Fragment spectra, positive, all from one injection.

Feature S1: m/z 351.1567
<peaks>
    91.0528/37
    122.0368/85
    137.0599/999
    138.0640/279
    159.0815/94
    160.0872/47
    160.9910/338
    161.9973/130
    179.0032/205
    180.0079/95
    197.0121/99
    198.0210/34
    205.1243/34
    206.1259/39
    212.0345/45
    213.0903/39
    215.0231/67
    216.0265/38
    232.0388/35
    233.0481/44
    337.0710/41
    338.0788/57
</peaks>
C20H24NaO4+; most likely C20H24O4 as [M+Na]+. No structure assigned. Retention time: 4.2 min.
Structure candidates for C20H24O4 [M+Na]+, most likely first: 0.16 Guaiacin, COc1cc(C2c3cc(O)c(OC)cc3CC(C)C2C)ccc1O | 0.05 Dihydrodehydrodiisoeugenol, CCCc1cc(OC)c2c(c1)C(C)C(c1ccc(O)c(OC)c1)O2 | 0.79 something else
Peaks: 159.0815 C11H11O+ (loss of C9H13NaO3) | 137.0599 C8H9O2+

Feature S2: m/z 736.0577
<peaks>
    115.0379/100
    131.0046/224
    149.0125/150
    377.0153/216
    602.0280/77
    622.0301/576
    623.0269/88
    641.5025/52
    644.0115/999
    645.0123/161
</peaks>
No annotation. Retention time: 1.4 min.

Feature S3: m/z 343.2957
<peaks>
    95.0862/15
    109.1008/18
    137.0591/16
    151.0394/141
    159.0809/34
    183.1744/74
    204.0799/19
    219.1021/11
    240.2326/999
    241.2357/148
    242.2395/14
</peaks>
Ion formula C19H39N2O3+; adduct and structure open. Class: Carboxylic acids and derivatives. Retention time: 3.6 min.
Peaks: 240.2326 C15H30NO+ (loss of C4H9NO2) | 183.1744 C12H23O+ (loss of C7H16N2O2)

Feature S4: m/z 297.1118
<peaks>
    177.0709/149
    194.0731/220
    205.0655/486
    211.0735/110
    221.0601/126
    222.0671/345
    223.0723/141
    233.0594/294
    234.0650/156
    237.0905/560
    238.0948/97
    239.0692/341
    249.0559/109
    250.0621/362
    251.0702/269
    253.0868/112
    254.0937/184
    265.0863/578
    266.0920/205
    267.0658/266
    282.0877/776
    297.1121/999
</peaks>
Ion formula C18H17O4+; adduct and structure open. Retention time: 3.6 min.
Peaks: 297.1121 C18H17O4+ precursor | 282.0877 C17H14O4+• | 267.0658 C16H11O4+ (loss of C2H6) | 265.0863 C17H13O3+ (loss of CH4O) | 254.0937 C16H14O3+• | 253.0868 C16H13O3+ (loss of C2H4O) | 251.0702 C16H11O3+ (loss of C2H6O) | 250.0621 C16H10O3+• | 249.0559 C16H9O3+ (loss of C2H8O) | 237.0905 C16H13O2+ (loss of C2H4O2) | 233.0594 C16H9O2+ (loss of C2H8O2) | 222.0671 C15H10O2+• | 221.0601 C15H9O2+ (loss of C3H8O2) | 205.0655 C15H9O+ (loss of C3H8O3) | 194.0731 C14H10O+• | 177.0709 C14H9+ (loss of C4H8O4)

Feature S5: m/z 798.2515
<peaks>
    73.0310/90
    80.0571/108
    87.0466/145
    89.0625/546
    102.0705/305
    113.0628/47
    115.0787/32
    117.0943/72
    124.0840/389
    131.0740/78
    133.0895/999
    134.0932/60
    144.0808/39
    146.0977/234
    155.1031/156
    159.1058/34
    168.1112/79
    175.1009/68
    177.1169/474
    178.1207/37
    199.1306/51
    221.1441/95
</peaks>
Not annotated. Retention time: 3.2 min.

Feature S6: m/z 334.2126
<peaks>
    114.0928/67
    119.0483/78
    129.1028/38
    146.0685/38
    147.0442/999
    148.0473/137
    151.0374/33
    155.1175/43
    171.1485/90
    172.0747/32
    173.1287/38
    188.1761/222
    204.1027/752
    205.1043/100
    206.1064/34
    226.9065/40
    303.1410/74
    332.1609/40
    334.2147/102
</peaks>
C18H28N3O3+; most likely C18H27N3O3 as [M+H]+. No structure assigned. Retention time: 2.3 min.
Structure candidates for C18H27N3O3 [M+H]+, most likely first: 0.16 CC(=O)NCCCCNCCCNC(=O)C=Cc1ccc(O)cc1 (in silico) | 0.08 CC(=O)NCCCNCCCCNC(=O)C=Cc1ccc(O)cc1 (in silico) | 0.76 something else
Peaks: 334.2147 C18H28N3O3+ precursor | 204.1027 C12H14NO2+ (loss of C6H14N2O) | 188.1761 C9H22N3O+ (loss of C9H6O2) | 171.1485 C9H19N2O+ (loss of C9H9NO2) | 155.1175 C8H15N2O+ (loss of C10H13NO2) | 147.0442 C9H7O2+ (loss of C9H21N3O) | 119.0483 C8H7O+

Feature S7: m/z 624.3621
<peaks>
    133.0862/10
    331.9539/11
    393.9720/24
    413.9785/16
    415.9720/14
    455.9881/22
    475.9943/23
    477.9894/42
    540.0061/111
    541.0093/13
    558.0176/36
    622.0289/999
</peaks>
Not annotated. Retention time: 3.8 min.

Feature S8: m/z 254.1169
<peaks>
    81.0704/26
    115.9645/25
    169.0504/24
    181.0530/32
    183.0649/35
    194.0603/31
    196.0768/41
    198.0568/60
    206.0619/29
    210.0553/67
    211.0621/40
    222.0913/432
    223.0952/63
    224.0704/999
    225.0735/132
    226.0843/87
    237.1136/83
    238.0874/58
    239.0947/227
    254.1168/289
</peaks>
C16H16NO2+; most likely C16H15NO2 as [M+H]+. No structure assigned. Retention time: 3.5 min.
Structure candidates for C16H15NO2 [M+H]+, most likely first: 0.08 5,10-dimethoxy-4-methylbenzo[g]quinoline, COc1c2ccccc2c(OC)c2c(C)ccnc12 | 0.04 7-methoxy-9,9-dimethylacridin-2-one, COc1ccc2c(c1)C(C)(C)C1=CC(=O)C=CC1=N2 | 0.88 something else
Peaks: 254.1168 C16H16NO2+ precursor | 239.0947 C15H13NO2+• | 238.0874 C15H12NO2+ (loss of CH4) | 224.0704 C14H10NO2+ (loss of C2H6) | 222.0913 C15H12NO+ (loss of CH4O) | 210.0553 C13H8NO2+ (loss of C3H8) | 196.0768 C13H10NO+ (loss of C3H6O)

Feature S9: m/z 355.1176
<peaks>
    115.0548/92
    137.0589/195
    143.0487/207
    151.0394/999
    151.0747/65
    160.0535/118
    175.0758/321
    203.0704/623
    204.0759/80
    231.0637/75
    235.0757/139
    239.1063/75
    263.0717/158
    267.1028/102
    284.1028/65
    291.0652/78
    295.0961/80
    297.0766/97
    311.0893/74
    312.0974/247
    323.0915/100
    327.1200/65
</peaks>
C20H19O6+; most likely C20H18O6 as [M+H]+. No structure assigned. Retention time: 3.6 min.
Structure candidates for C20H18O6 [M+H]+, most likely first: 0.18 Preussidone, COc1cc(C2=CC(=O)C(C)(c3ccc(O)c(OC)c3)C2=O)ccc1O | 0.08 COc1cc(C2Oc3c(OC)cc(C=CC=O)cc3C2C=O)ccc1O | 0.05 COc1cc(C=C(C=O)C(C=O)=Cc2ccc(O)c(OC)c2)ccc1O | 0.03 COc1cc(-c2oc(-c3ccc(O)c(OC)c3)c(C=O)c2C)ccc1O (in silico) | 0.66 something else
Peaks: 323.0915 C19H15O5+ (loss of CH4O) | 297.0766 C17H13O5+ (loss of C3H6O) | 295.0961 C18H15O4+ (loss of C2H4O2) | 291.0652 C18H11O4+ (loss of C2H8O2) | 267.1028 C17H15O3+ (loss of C3H4O3) | 239.1063 C16H15O2+ (loss of C4H4O4) | 235.0757 C16H11O2+ (loss of C4H8O4) | 203.0704 C12H11O3+ (loss of C8H8O3) | 175.0758 C11H11O2+ (loss of C9H8O4) | 151.0747 C9H11O2+ | 151.0394 C8H7O3+ | 143.0487 C10H7O+ | 137.0589 C8H9O2+ | 115.0548 C9H7+

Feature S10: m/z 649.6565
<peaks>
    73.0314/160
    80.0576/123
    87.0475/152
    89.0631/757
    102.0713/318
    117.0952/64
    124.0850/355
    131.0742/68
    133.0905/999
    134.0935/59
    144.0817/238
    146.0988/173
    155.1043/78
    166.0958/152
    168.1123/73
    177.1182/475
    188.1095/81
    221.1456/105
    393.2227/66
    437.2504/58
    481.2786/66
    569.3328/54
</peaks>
Unassigned. Retention time: 3.1 min.

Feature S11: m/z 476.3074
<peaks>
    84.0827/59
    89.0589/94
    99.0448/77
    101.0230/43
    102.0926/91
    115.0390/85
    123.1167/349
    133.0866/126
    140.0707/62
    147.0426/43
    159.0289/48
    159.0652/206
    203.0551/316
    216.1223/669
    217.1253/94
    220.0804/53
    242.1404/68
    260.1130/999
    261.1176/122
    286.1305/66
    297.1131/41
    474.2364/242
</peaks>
Ion formula C20H46NO11+; adduct and structure open. Retention time: 2.6 min.
Peaks: 260.1130 C11H18NO6+ | 216.1223 C10H18NO4+ | 203.0551 C8H11O6+ | 159.0652 C7H11O4+ | 159.0289 C6H7O5+ | 133.0866 C6H13O3+ | 123.1167 C9H15+ | 115.0390 C5H7O3+ | 101.0230 C4H5O3+ | 99.0448 C5H7O2+ | 89.0589 C4H9O2+

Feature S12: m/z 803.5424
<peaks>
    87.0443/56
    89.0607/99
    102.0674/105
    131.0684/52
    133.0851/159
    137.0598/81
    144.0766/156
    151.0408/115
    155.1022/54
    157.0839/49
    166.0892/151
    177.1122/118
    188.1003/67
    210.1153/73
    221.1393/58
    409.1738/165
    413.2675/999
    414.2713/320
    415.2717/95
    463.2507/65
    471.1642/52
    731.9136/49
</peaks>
Ion formula C48H76NaO8+; adduct and structure open. Retention time: 4.0 min.
Peaks: 157.0839 C6H14NaO3+ | 137.0598 C8H9O2+ | 87.0443 C4H7O2+
